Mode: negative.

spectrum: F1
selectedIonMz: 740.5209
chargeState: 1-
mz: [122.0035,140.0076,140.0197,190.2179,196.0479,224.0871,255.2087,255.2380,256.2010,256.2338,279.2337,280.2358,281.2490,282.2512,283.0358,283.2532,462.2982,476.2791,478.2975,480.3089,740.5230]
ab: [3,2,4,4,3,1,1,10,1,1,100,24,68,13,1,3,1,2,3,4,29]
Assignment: Likely formula C41H76NO8P ([M-H]-, ion C41H75NO8P-). Class: Glycerophospholipids. Confidence 0.96. Eluted at 4.3 min. Energy setting: 20.
Peaks:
- 279.2337 C18H31O2-
- 281.2490 C18H33O2-
- 740.5230 precursor

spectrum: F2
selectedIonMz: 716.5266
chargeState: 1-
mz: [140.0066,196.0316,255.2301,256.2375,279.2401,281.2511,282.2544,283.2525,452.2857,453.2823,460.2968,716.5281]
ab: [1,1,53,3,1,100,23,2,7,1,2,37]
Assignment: Likely formula C39H76NO8P ([M-H]-, ion C39H75NO8P-). Class: Glycerophospholipids. Confidence 1.00. Eluted at 4.5 min. Energy setting: 20.
Peaks:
- 255.2301 C16H31O2-
- 281.2511 C18H33O2-
- 716.5281 precursor

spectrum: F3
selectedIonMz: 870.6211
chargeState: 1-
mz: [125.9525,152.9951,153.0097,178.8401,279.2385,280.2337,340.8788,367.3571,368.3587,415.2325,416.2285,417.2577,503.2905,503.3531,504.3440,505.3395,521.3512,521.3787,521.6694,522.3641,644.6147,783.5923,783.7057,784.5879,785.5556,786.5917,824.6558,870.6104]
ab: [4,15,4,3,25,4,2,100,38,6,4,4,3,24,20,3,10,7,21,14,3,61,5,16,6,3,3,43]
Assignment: Likely formula C48H90NO10P ([M-H]-, ion C48H89NO10P-). Class: Glycerophospholipids. Confidence 0.98. Eluted at 5.5 min. Energy setting: 20.
Peaks:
- 152.9951 C3H6O5P-
- 367.3571 C24H47O2-
- 503.3531 C27H52O6P-
- 504.3440 C26H51NO6P-
- 521.3512 C30H49O7-
- 521.3787 C31H54O4P-
- 785.5556 C47H78O7P-

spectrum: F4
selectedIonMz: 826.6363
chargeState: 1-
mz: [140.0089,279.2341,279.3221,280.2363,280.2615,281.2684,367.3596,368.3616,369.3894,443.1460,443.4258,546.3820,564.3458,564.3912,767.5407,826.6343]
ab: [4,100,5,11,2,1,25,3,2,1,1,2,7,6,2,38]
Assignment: Likely formula C47H90NO8P ([M-H]-, ion C47H89NO8P-). Class: Glycerophospholipids. Confidence 0.98. Eluted at 6.1 min. Energy setting: 20.
Peaks:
- 279.2341 C18H31O2-
- 367.3596 C24H47O2-
- 826.6343 precursor

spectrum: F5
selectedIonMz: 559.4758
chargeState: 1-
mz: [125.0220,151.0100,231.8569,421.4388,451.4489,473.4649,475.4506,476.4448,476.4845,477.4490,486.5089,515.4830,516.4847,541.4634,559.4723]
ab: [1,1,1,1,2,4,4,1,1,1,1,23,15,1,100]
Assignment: Likely formula C36H64O4 ([M-H]-, ion C36H63O4-). Confidence 0.95. Eluted at 6.1 min. Energy setting: 20.
Peaks:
- 451.4489 C30H59O2-
- 475.4506 C32H59O2-
- 515.4830 C35H63O2-
- 541.4634 C36H61O3-
- 559.4723 precursor

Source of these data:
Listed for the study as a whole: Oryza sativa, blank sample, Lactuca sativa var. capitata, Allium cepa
Mass spectrometer: Waters Xevo G2 Q-Tof
Run details: tissue: bulb; organism: Allium chinense
Title: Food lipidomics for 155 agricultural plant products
